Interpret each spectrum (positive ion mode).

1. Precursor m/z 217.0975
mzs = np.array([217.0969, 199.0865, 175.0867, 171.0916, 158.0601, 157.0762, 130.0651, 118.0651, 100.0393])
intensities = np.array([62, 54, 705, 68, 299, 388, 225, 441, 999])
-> The ion is C12H13N2O2+. Confidence 1.00. Retention 159 s.
Assigned peaks: 100.0393 = C4H6NO2+; 118.0651 = C8H8N+ (C4H5NO2 lost); 130.0651 = C9H8N+ (C3H5NO2 lost); 157.0762 = C10H9N2+ (C2H4O2 lost); 158.0601 = C10H8NO+ (C2H5NO lost); 171.0916 = C11H11N2+ (CH2O2 lost); 175.0867 = C10H11N2O+ (C2H2O lost); 199.0865 = C12H11N2O+ (H2O lost); 217.0969 = precursor

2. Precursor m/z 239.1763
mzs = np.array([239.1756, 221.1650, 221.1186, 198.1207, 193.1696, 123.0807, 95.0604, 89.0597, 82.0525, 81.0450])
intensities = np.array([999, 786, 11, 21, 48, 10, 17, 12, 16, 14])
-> The ion is C13H23N2O2+. Confidence 0.99. Retention 164 s.
Assigned peaks: 193.1696 = C12H21N2+ (CH2O2 lost); 221.1650 = C13H21N2O+ (H2O lost); 239.1756 = precursor

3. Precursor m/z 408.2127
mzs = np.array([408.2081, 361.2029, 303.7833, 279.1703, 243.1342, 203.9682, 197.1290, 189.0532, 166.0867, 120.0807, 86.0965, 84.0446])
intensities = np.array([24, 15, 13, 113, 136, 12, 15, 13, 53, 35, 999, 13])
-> Ion C20H30N3O6+, likely [M+H]+ of C20H29N3O6; structure open. Confidence 1.00. Retention 166 s.
Assigned peaks: 86.0965 = C5H12N+; 166.0867 = C9H12NO2+; 243.1342 = C11H19N2O4+; 279.1703 = C15H23N2O3+
Chance of each structure for C20H29N3O6 [M+H]+: 0.20 CC(C)CC(NC(=O)CCC(N)C(=O)O)C(=O)NC(Cc1ccccc1)C(=O)O (in silico); 0.12 CCC(C)C(NC(=O)CCC(N)C(=O)O)C(=O)NC(Cc1ccccc1)C(=O)O; 0.68 not listed

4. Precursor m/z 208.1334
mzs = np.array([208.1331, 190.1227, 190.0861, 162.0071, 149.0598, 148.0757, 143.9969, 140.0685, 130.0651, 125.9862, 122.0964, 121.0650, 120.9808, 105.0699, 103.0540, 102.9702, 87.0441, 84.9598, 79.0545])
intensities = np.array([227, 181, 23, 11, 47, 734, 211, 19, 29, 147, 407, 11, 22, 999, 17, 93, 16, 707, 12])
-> The ion is C12H18NO2+. Confidence 1.00. Retention 167 s.
Assigned peaks: 105.0699 = C8H9+; 122.0964 = C8H12N+ (C4H6O2 lost); 148.0757 = C9H10NO+ (C3H8O lost); 149.0598 = C9H9O2+ (C3H9N lost); 190.1227 = C12H16NO+ (H2O lost); 208.1331 = precursor

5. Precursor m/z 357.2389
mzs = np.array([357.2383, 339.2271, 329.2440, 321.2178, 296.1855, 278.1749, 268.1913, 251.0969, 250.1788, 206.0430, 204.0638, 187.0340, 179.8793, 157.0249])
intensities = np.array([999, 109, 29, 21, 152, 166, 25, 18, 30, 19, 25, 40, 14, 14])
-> The ion is C18H33N2O5+. Confidence 1.00. Retention 168 s.
Assigned peaks: 157.0249 = C5H5N2O4+; 268.1913 = C15H26NO3+ (C3H7NO2 lost); 278.1749 = C16H24NO3+ (C2H9NO2 lost); 296.1855 = C16H26NO4+ (C2H7NO lost); 321.2178 = C18H29N2O3+ (2 H2O lost); 329.2440 = C17H33N2O4+ (CO lost); 339.2271 = C18H31N2O4+ (H2O lost); 357.2383 = precursor

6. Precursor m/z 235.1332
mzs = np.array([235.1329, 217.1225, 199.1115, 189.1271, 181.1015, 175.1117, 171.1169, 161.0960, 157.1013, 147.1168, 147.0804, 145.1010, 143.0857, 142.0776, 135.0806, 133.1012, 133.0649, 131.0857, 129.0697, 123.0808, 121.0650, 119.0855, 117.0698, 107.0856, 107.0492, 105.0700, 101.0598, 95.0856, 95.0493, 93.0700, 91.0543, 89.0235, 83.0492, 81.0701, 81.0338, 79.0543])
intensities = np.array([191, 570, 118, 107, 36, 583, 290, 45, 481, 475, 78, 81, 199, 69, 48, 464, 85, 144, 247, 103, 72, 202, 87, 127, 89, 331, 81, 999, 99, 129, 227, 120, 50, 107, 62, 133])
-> The ion is C14H19O3+. Confidence 1.00. Retention 168 s.
Assigned peaks: 79.0543 = C6H7+; 81.0338 = C5H5O+; 81.0701 = C6H9+; 83.0492 = C5H7O+; 89.0235 = C3H5O3+; 91.0543 = C7H7+; 93.0700 = C7H9+; 95.0493 = C6H7O+; 95.0856 = C7H11+; 101.0598 = C5H9O2+; 105.0700 = C8H9+; 107.0492 = C7H7O+; 107.0856 = C8H11+; 117.0698 = C9H9+; 119.0855 = C9H11+; 121.0650 = C8H9O+; 123.0808 = C8H11O+; 129.0697 = C10H9+; 131.0857 = C10H11+; 133.0649 = C9H9O+; 133.1012 = C10H13+; 135.0806 = C9H11O+; 143.0857 = C11H11+ (C3H8O3 lost); 145.1010 = C11H13+ (C3H6O3 lost); 147.0804 = C10H11O+ (C4H8O2 lost); 147.1168 = C11H15+ (C3H4O3 lost); 157.1013 = C12H13+ (C2H6O3 lost); 161.0960 = C11H13O+ (C3H6O2 lost); 171.1169 = C13H15+ (CH2O2 + H2O lost); 175.1117 = C12H15O+ (C2H4O2 lost); 189.1271 = C13H17O+ (CH2O2 lost); 199.1115 = C14H15O+ (2 H2O lost); 217.1225 = C14H17O2+ (H2O lost); 235.1329 = precursor

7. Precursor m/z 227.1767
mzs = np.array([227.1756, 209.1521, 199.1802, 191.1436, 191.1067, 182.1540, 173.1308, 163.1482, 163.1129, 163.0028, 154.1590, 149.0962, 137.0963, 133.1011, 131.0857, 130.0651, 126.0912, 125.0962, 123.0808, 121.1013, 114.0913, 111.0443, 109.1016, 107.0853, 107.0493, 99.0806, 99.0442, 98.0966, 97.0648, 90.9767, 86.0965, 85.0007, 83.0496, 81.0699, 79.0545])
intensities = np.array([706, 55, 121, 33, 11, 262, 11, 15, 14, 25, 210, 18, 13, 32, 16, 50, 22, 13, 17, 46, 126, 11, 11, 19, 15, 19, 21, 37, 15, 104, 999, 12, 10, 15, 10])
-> Ion C12H23N2O2+, likely [M+H]+ of C12H22N2O2; structure open. Confidence 0.95. Retention 169 s.
Assigned peaks: 86.0965 = C5H12N+; 114.0913 = C6H12NO+; 154.1590 = C10H20N+ (C2H3NO2 lost); 182.1540 = C11H20NO+ (CH3NO lost); 199.1802 = C11H23N2O+ (CO lost); 227.1756 = precursor
Chance of each structure for C12H22N2O2 [M+H]+: 0.51 Cyclo(L-leucyl-leucyl), CC(C)CC1NC(=O)C(CC(C)C)NC1=O; 0.04 Cyclo-(Leu-Ile), CCC(C)C1N=C(O)C(CC(C)C)N=C1O; 0.45 not listed

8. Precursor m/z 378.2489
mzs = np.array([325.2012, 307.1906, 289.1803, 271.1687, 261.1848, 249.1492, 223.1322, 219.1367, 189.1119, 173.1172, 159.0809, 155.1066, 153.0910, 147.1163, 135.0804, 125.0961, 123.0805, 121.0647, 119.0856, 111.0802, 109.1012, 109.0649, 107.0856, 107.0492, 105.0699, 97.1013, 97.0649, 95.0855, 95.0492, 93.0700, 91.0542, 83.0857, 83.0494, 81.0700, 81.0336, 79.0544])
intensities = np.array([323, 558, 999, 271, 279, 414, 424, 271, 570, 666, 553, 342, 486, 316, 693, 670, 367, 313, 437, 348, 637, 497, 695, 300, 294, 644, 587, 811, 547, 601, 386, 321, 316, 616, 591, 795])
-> Ion C18H36NO7+, likely [M+NH4]+ of C18H32O7; structure open. Confidence 0.97. Retention 170 s.
Assigned peaks: 79.0544 = C6H7+; 81.0336 = C5H5O+; 81.0700 = C6H9+; 83.0494 = C5H7O+; 83.0857 = C6H11+; 91.0542 = C7H7+; 93.0700 = C7H9+; 95.0492 = C6H7O+; 95.0855 = C7H11+; 97.0649 = C6H9O+; 97.1013 = C7H13+; 105.0699 = C8H9+; 107.0492 = C7H7O+; 107.0856 = C8H11+; 109.0649 = C7H9O+; 109.1012 = C8H13+; 111.0802 = C7H11O+; 119.0856 = C9H11+; 121.0647 = C8H9O+; 123.0805 = C8H11O+; 125.0961 = C8H13O+; 135.0804 = C9H11O+; 147.1163 = C11H15+; 153.0910 = C9H13O2+; 155.1066 = C9H15O2+; 159.0809 = C11H11O+; 173.1172 = C9H17O3+; 189.1119 = C9H17O4+; 249.1492 = C15H21O3+; 261.1848 = C17H25O2+; 289.1803 = C18H25O3+ (H11NO4 lost); 307.1906 = C18H27O4+ (H9NO3 lost); 325.2012 = C18H29O5+ (2 H2O + NH3 lost)

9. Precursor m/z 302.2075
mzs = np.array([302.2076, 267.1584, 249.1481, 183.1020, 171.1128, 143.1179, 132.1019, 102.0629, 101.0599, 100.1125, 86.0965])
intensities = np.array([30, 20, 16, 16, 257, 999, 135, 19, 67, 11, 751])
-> Ion C14H28N3O4+, likely [M+H]+ of C14H27N3O4; structure open. Confidence 0.98. Retention 172 s.
Assigned peaks: 86.0965 = C5H12N+; 101.0599 = C5H9O2+; 132.1019 = C6H14NO2+; 143.1179 = C7H15N2O+; 171.1128 = C8H15N2O2+; 302.2076 = precursor
Chance of each structure for C14H27N3O4 [M+H]+: 0.17 Gly-Ile-Ile, CCC(C)C(NC(=O)C(NC(=O)CN)C(C)CC)C(=O)O; 0.05 Gly-Leu-Ile, CCC(C)C(NC(=O)C(CC(C)C)NC(=O)CN)C(=O)O; 0.04 Gly-Ile-Leu, CCC(C)C(NC(=O)CN)C(=O)NC(CC(C)C)C(=O)O; 0.74 not listed

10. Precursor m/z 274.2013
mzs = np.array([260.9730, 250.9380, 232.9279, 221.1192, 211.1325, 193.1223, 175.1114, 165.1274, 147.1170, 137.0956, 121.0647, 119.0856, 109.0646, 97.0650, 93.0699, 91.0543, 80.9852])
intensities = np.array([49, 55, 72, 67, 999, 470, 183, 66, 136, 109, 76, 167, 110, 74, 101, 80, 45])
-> The ion is C14H28NO4+. Confidence 0.99. Retention 173 s.
Assigned peaks: 91.0543 = C7H7+; 93.0699 = C7H9+; 97.0650 = C6H9O+; 109.0646 = C7H9O+; 119.0856 = C9H11+; 121.0647 = C8H9O+; 137.0956 = C9H13O+; 147.1170 = C11H15+; 165.1274 = C11H17O+; 175.1114 = C12H15O+ (C2H13NO3 lost); 193.1223 = C12H17O2+ (C2H11NO2 lost); 211.1325 = C12H19O3+ (C2H9NO lost)

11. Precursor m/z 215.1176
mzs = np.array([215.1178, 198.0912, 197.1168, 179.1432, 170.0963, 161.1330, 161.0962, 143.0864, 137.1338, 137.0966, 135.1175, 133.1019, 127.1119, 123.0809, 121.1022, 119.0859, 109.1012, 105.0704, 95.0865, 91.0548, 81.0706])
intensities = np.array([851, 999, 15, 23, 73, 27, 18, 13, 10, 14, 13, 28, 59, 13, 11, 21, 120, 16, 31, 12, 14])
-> The ion is C13H15N2O+. Confidence 0.99. Retention 173 s.
Assigned peaks: 170.0963 = C12H12N+ (CH3NO lost); 198.0912 = C13H12NO+ (NH3 lost); 215.1178 = precursor

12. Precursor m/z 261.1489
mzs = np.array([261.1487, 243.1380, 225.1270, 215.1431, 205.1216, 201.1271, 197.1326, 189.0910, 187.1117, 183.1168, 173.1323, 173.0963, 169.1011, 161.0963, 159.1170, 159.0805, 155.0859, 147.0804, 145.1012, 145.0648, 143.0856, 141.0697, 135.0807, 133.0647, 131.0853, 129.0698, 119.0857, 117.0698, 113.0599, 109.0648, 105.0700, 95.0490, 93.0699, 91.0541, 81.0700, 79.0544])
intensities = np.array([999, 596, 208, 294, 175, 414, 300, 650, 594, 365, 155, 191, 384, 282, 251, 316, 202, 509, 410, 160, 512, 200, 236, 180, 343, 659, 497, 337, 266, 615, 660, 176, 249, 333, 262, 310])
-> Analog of Damsin (C=C1C(=O)OC2C1CCC(C)C1CCC(=O)C12C); mass difference +12.0000, +C. (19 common, 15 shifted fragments) That gives C16H20O3 ([M+H]+). The formula is firmer than the structure. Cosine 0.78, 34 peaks. Retention 181 s.
Assigned peaks: 79.0544 = C6H7+; 81.0700 = C6H9+; 91.0541 = C7H7+; 93.0699 = C7H9+; 105.0700 = C8H9+; 109.0648 = C7H9O+; 117.0698 = C9H9+; 119.0857 = C9H11+; 129.0698 = C10H9+; 131.0853 = C10H11+; 133.0647 = C9H9O+; 135.0807 = C9H11O+; 141.0697 = C11H9+; 143.0856 = C11H11+; 145.0648 = C10H9O+; 145.1012 = C11H13+; 147.0804 = C10H11O+; 155.0859 = C12H11+; 159.0805 = C11H11O+; 159.1170 = C12H15+; 161.0963 = C11H13O+; 169.1011 = C13H13+ (C3H8O3 lost); 173.0963 = C12H13O+ (C4H8O2 lost); 173.1323 = C13H17+ (C3H4O3 lost); 183.1168 = C14H15+ (C2H6O3 lost); 187.1117 = C13H15O+ (C3H6O2 lost); 189.0910 = C12H13O2+ (C4H8O lost); 197.1326 = C15H17+ (CH2O2 + H2O lost); 201.1271 = C14H17O+ (C2H4O2 lost); 215.1431 = C15H19O+ (CH2O2 lost); 225.1270 = C16H17O+ (2 H2O lost); 243.1380 = C16H19O2+ (H2O lost); 261.1487 = precursor

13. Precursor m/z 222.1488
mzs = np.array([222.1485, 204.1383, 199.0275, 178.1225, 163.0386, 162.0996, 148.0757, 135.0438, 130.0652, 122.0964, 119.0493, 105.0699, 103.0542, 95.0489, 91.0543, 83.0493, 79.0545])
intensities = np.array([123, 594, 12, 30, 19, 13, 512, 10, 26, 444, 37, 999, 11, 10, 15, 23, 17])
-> The ion is C13H20NO2+. Likely class: Fatty Acyls. Confidence 1.00. Retention 184 s.
Assigned peaks: 105.0699 = C8H9+; 122.0964 = C8H12N+; 148.0757 = C9H10NO+ (C4H10O lost); 204.1383 = C13H18NO+ (H2O lost); 222.1485 = precursor

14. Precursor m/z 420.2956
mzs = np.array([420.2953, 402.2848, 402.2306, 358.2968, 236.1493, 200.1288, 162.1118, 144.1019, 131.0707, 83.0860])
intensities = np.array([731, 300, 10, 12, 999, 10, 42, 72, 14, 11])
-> C21H42NO7+ fits the precursor and fragments; [M+H]+ of C21H41NO7. Structure not assigned. Retention 185 s.
Assigned peaks: 144.1019 = C7H14NO2+; 162.1118 = C7H16NO3+; 236.1493 = C10H22NO5+; 402.2848 = C21H40NO6+ (H2O lost); 420.2953 = precursor

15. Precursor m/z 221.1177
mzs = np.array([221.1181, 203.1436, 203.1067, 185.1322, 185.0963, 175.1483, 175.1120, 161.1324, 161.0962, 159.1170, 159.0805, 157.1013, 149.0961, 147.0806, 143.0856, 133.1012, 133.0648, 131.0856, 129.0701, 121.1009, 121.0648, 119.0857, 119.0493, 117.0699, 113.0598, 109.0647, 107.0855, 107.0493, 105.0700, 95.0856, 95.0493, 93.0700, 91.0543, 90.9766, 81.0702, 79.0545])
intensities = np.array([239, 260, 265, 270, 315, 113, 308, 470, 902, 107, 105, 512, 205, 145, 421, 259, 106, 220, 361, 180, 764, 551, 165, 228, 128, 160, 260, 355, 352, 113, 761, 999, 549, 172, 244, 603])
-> The ion is C13H17O3+. Confidence 1.00. Retention 185 s.
Assigned peaks: 79.0545 = C6H7+; 81.0702 = C6H9+; 91.0543 = C7H7+; 93.0700 = C7H9+; 95.0493 = C6H7O+; 95.0856 = C7H11+; 105.0700 = C8H9+; 107.0493 = C7H7O+; 107.0855 = C8H11+; 109.0647 = C7H9O+; 113.0598 = C6H9O2+; 117.0699 = C9H9+; 119.0493 = C8H7O+; 119.0857 = C9H11+; 121.0648 = C8H9O+; 129.0701 = C10H9+ (C3H8O3 lost); 131.0856 = C10H11+ (C3H6O3 lost); 133.0648 = C9H9O+ (C4H8O2 lost); 133.1012 = C10H13+ (C3H4O3 lost); 143.0856 = C11H11+ (C2H6O3 lost); 147.0806 = C10H11O+ (C3H6O2 lost); 149.0961 = C10H13O+ (C3H4O2 lost); 157.1013 = C12H13+ (CH2O2 + H2O lost); 159.0805 = C11H11O+ (C2H6O2 lost); 159.1170 = C12H15+ (CH2O3 lost); 161.0962 = C11H13O+ (C2H4O2 lost); 175.1120 = C12H15O+ (CH2O2 lost); 185.0963 = C13H13O+ (2 H2O lost); 203.1067 = C13H15O2+ (H2O lost); 221.1181 = precursor

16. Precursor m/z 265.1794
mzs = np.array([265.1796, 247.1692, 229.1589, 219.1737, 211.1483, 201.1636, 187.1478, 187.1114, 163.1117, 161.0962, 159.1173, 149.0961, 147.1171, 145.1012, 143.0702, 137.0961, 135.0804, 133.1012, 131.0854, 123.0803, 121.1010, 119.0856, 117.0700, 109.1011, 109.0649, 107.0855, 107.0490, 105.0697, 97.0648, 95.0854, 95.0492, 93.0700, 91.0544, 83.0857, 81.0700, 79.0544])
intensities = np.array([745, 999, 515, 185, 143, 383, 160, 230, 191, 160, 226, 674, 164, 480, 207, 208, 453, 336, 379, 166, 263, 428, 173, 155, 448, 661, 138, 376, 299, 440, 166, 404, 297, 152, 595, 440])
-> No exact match. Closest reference: FA 18:2;O3 ([M+H-2H2O]+ 293.2111), shifted by -28.0313 (-C2H4). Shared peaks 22, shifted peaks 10. That gives C16H25O3+. Treat the relationship as a lead only. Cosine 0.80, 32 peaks. Retention 185 s.
Assigned peaks: 79.0544 = C6H7+; 81.0700 = C6H9+; 83.0857 = C6H11+; 91.0544 = C7H7+; 93.0700 = C7H9+; 95.0492 = C6H7O+; 95.0854 = C7H11+; 97.0648 = C6H9O+; 105.0697 = C8H9+; 107.0490 = C7H7O+; 107.0855 = C8H11+; 109.0649 = C7H9O+; 109.1011 = C8H13+; 117.0700 = C9H9+; 119.0856 = C9H11+; 123.0803 = C8H11O+; 131.0854 = C10H11+; 133.1012 = C10H13+; 135.0804 = C9H11O+; 137.0961 = C9H13O+; 145.1012 = C11H13+; 147.1171 = C11H15+; 149.0961 = C10H13O+; 159.1173 = C12H15+; 163.1117 = C11H15O+; 201.1636 = C15H21+ (CH2O2 + H2O lost); 211.1483 = C16H19+ (3 H2O lost); 219.1737 = C15H23O+ (CH2O2 lost); 229.1589 = C16H21O+ (2 H2O lost); 247.1692 = C16H23O2+ (H2O lost); 265.1796 = precursor

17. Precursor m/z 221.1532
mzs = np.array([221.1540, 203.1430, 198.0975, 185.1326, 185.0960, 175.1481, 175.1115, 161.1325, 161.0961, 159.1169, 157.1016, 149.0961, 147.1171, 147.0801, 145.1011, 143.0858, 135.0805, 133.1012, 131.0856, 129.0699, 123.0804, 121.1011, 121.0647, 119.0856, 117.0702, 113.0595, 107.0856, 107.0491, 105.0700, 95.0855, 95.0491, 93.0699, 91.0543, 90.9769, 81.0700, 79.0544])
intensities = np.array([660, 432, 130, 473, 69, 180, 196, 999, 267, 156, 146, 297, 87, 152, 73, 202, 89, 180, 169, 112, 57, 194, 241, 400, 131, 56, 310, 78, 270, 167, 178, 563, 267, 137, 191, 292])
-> The ion is C14H21O2+. Confidence 1.00. Retention 186 s.
Assigned peaks: 79.0544 = C6H7+; 81.0700 = C6H9+; 91.0543 = C7H7+; 93.0699 = C7H9+; 95.0491 = C6H7O+; 95.0855 = C7H11+; 105.0700 = C8H9+; 107.0491 = C7H7O+; 107.0856 = C8H11+; 113.0595 = C6H9O2+; 117.0702 = C9H9+; 119.0856 = C9H11+; 121.0647 = C8H9O+; 123.0804 = C8H11O+ (C6H10O lost); 131.0856 = C10H11+ (C4H10O2 lost); 133.1012 = C10H13+ (C4H8O2 lost); 135.0805 = C9H11O+ (C5H10O lost); 143.0858 = C11H11+ (C3H10O2 lost); 145.1011 = C11H13+ (C3H8O2 lost); 147.0801 = C10H11O+ (C4H10O lost); 147.1171 = C11H15+ (C3H6O2 lost); 149.0961 = C10H13O+ (C4H8O lost); 157.1016 = C12H13+ (C2H8O2 lost); 159.1169 = C12H15+ (C2H6O2 lost); 161.0961 = C11H13O+ (C3H8O lost); 161.1325 = C12H17+ (C2H4O2 lost); 175.1115 = C12H15O+ (C2H6O lost); 175.1481 = C13H19+ (CH2O2 lost); 185.1326 = C14H17+ (2 H2O lost); 203.1430 = C14H19O+ (H2O lost); 221.1540 = precursor

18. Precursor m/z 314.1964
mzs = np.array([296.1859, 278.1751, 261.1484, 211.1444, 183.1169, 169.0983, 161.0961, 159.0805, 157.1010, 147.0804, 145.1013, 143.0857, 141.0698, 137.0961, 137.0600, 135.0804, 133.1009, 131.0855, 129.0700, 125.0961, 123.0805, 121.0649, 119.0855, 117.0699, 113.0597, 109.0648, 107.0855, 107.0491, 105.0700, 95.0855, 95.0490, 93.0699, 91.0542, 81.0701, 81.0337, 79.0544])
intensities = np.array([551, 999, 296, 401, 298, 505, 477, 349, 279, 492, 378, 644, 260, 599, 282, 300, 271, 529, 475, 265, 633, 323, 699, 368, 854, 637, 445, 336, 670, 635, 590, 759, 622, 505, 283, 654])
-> The ion is C16H28NO5+. Confidence 0.99. Retention 187 s.
Assigned peaks: 79.0544 = C6H7+; 81.0337 = C5H5O+; 81.0701 = C6H9+; 91.0542 = C7H7+; 93.0699 = C7H9+; 95.0490 = C6H7O+; 95.0855 = C7H11+; 105.0700 = C8H9+; 107.0491 = C7H7O+; 107.0855 = C8H11+; 109.0648 = C7H9O+; 113.0597 = C6H9O2+; 117.0699 = C9H9+; 119.0855 = C9H11+; 121.0649 = C8H9O+; 123.0805 = C8H11O+; 125.0961 = C8H13O+; 129.0700 = C10H9+; 131.0855 = C10H11+; 133.1009 = C10H13+; 135.0804 = C9H11O+; 137.0600 = C8H9O2+; 137.0961 = C9H13O+; 141.0698 = C11H9+; 143.0857 = C11H11+; 145.1013 = C11H13+; 147.0804 = C10H11O+; 157.1010 = C12H13+; 159.0805 = C11H11O+; 161.0961 = C11H13O+; 183.1169 = C14H15+; 261.1484 = C16H21O3+ (2 H2O + NH3 lost); 278.1751 = C16H24NO3+ (2 H2O lost); 296.1859 = C16H26NO4+ (H2O lost)

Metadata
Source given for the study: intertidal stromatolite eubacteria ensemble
Instrument: Q Exactive
Preparation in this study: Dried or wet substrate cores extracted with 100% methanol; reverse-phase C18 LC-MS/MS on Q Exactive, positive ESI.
Sample metadata: time: day 2; setting: Middle of pool; material: stromatolite substrate core; method: C18 reverse phase, positive ESI, Q Exactive; core depth: 0-1cm; extract: methanol (100%)
Dataset: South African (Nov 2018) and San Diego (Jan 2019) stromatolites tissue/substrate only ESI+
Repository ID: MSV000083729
